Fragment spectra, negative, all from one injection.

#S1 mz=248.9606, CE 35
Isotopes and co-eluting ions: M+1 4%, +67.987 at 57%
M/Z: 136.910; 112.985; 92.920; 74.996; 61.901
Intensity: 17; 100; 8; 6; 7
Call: Not annotated. Retention 6.3 min.

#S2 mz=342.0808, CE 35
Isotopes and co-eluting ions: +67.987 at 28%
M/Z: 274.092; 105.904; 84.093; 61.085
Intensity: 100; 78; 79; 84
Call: The ion is C12H17NNaO9-. Another ion of the same compound would help confirm this. Retention 4.5 min.
Peaks:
  274.092: C11H16NO7- loss of CHNaO2

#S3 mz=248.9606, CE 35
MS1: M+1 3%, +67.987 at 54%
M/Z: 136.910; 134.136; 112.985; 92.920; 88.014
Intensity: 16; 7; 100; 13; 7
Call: Unknown. Retention 5.8 min.

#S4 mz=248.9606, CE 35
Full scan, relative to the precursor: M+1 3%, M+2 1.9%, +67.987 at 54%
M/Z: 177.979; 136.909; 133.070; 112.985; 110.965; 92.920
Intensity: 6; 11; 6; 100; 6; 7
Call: No confident match or formula. Retention 6.0 min.

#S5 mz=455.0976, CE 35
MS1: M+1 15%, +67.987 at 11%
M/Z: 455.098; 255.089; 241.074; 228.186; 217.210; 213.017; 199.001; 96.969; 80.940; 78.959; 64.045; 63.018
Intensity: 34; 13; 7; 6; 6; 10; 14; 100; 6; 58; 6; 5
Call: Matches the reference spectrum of flavin mononucleotide. Formula C17H21N4O9P, ion [M-H]-, structure Cc1cc2nc3c(=O)[nH]c(=O)nc-3n(CC(O)C(O)C(O)COP(=O)(O)O)c2cc1C. (Flavin nucleotides). Retention 6.7 min.
Peaks:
  78.959: O3P- metaphosphate
  96.969: H2O4P- dihydrogen phosphate
  199.001: C4H8O7P- (*C(O)C(O)C(O)COP(=O)(O)O)
  213.017: C5H10O7P- (*CC(O)C(O)C(O)COP(=O)(O)O)
  241.074: C12H9N4O2- (*n1c2nc(=O)[nH]c(=O)c-2nc2cc(C)c(C)cc21)
  255.089: C13H11N4O2- (*Cn1c2nc(=O)[nH]c(=O)c-2nc2cc(C)c(C)cc21)
  455.098: C17H20N4O9P- (precursor)

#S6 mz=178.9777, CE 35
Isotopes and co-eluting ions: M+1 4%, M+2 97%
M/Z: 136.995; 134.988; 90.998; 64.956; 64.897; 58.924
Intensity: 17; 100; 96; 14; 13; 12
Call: Not annotated. Retention 5.7 min.

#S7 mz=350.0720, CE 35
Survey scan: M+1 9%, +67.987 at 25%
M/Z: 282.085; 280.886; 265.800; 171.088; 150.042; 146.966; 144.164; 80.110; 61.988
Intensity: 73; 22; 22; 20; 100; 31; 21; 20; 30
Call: The ion is C11H13N5NaO7-. Another ion of the same compound would help confirm this. Retention 4.0 min.
Peaks:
  150.042: C5H4N5O-
  171.088: C6H11N4O2-
  282.085: C10H12N5O5- loss of CHNaO2

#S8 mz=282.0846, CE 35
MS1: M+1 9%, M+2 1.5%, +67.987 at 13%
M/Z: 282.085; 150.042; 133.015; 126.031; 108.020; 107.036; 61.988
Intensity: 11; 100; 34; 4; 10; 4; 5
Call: [M-H]-, C10H13N5O5, Nc1nc(=O)c2ncn(C3OC(CO)C(O)C3O)c2[nH]1, Guanosine [level 2] Regioisomers cannot be ruled out by MS2. Possibly an in-source product of S7. Retention 4.0 min.
Peaks:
  108.020: C4H2N3O-
  126.031: C4H4N3O2-
  150.042: C5H4N5O- (*n1cnc2c(=O)nc(N)[nH]c21)
  282.085: C10H12N5O5- (precursor)

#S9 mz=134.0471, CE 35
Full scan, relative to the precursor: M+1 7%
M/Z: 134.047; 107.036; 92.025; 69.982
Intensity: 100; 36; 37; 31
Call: Ion C5H4N5-, likely [M-H]- of C5H5N5; structure open. Retention 5.8 min.
Peaks:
  92.025: C4H2N3- loss of CH2N2
  107.036: C4H3N4- loss of HCN
  134.047: C5H4N5- (precursor)
Ranked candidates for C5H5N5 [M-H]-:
  40% Adenine, Nc1nc[nH]c2ncnc1-2
  6% 2-Aminopurine, Nc1ncc2[nH]cnc2n1
  54% something else

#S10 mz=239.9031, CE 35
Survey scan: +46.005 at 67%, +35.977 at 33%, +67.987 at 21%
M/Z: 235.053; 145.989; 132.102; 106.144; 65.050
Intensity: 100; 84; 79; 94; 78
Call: Unknown. Retention 4.9 min.

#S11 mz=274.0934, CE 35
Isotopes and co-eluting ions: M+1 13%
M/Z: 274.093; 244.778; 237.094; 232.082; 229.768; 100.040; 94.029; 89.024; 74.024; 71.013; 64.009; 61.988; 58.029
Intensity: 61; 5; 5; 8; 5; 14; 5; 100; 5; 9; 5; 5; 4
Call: The ion is C11H16NO7-. Retention 4.5 min.
Peaks:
  58.029: C2H4NO-
  71.013: C3H3O2-
  74.024: C2H4NO2-
  89.024: C3H5O3-
  94.029: C5H4NO-
  100.040: C4H6NO2-
  232.082: C9H14NO6- loss of C2H2O
  274.093: C11H16NO7- (precursor)

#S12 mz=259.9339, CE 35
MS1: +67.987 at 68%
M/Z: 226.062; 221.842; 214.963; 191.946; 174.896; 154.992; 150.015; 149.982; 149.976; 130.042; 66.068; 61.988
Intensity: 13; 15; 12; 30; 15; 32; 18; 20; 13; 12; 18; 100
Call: Unassigned. Retention 7.5 min.

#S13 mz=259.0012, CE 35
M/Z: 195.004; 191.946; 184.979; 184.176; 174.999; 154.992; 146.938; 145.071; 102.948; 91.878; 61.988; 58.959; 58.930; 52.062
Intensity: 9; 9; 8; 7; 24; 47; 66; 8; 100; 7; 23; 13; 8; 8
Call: No confident match or formula. Retention 7.2 min.

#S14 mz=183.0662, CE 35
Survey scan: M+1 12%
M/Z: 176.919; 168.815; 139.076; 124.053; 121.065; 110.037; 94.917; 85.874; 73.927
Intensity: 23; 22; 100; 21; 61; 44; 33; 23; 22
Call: Ion C9H11O4-, likely [M-H]- of C9H12O4; structure open. Retention 6.1 min.
Peaks:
  110.037: C6H6O2-•
  121.065: C8H9O- loss of CH2O3
  124.053: C7H8O2-•
  139.076: C8H11O2- loss of CO2

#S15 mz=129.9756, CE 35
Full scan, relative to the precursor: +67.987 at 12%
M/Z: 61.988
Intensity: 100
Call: No confident match or formula. Retention 5.9 min.

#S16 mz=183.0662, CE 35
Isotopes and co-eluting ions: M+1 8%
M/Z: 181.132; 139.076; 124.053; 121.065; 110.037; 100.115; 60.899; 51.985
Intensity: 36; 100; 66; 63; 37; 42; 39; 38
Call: Ion C9H11O4-, likely [M-H]- of C9H12O4; structure open. Retention 5.9 min.
Peaks:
  110.037: C6H6O2-•
  121.065: C8H9O- loss of CH2O3
  124.053: C7H8O2-•
  139.076: C8H11O2- loss of CO2

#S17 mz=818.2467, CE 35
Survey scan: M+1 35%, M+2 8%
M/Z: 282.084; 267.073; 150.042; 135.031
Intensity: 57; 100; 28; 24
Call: Unassigned. Retention 4.0 min.

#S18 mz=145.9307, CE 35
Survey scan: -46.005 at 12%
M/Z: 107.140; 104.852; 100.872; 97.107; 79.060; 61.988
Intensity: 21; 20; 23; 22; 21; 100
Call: No confident match or formula. Retention 6.9 min.

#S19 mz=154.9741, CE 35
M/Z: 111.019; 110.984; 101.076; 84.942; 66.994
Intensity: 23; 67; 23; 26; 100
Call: No annotation. Retention 6.9 min.

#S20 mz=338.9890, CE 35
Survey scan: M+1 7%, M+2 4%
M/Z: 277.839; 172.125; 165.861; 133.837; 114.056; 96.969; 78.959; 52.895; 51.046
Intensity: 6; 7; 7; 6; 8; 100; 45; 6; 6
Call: Ion C6H13O12P2-, likely [M-H]- of C6H14O12P2; structure open. Likely class: Organooxygen compounds. Retention 4.1 min.
Peaks:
  78.959: O3P-
  96.969: H2O4P-
Ranked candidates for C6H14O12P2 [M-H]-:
  27% 1,6-di-O-phosphono-fructose, O=C(COP(=O)(O)O)C(O)C(O)C(O)COP(=O)(O)O
  24% Fosfructose, O=P(O)(O)OCC1OC(O)(COP(=O)(O)O)C(O)C1O
  8% Fructose 2,6-bisphosphate, O=P(O)(O)OCC1OC(CO)(OP(=O)(O)O)C(O)C1O
  8% O=C(C(CO)OP(=O)(O)O)C(O)C(O)COP(=O)(O)O
  7% O=CC(O)(COP(=O)(O)O)C(O)C(O)COP(=O)(O)O
  26% something else

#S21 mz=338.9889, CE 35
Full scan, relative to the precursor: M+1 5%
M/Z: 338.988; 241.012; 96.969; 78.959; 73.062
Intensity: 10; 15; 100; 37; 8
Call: Ion C6H13O12P2-, likely [M-H]- of C6H14O12P2; structure open. Retention 4.2 min.
Peaks:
  78.959: O3P-
  96.969: H2O4P-
  241.012: C6H10O8P- loss of H3PO4
  338.988: C6H13O12P2- (precursor)
Ranked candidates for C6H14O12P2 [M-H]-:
  30% Fosfructose, O=P(O)(O)OCC1OC(O)(COP(=O)(O)O)C(O)C1O
  14% 1,6-di-O-phosphono-fructose, O=C(COP(=O)(O)O)C(O)C(O)C(O)COP(=O)(O)O
  13% Fructose 2,6-bisphosphate, O=P(O)(O)OCC1OC(CO)(OP(=O)(O)O)C(O)C1O
  43% something else

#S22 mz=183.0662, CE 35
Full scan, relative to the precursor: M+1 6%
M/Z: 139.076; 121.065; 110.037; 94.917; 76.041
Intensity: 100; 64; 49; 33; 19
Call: Ion C9H11O4-, likely [M-H]- of C9H12O4; structure open. Retention 5.9 min.
Peaks:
  110.037: C6H6O2-•
  121.065: C8H9O- loss of CH2O3
  139.076: C8H11O2- loss of CO2

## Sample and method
Species: Vibrio cholerae
Mass spectrometer: Thermo Fusion Orbitrap
This injection: method: rp neg; material: bacterial cells; strain: N16961 background
Data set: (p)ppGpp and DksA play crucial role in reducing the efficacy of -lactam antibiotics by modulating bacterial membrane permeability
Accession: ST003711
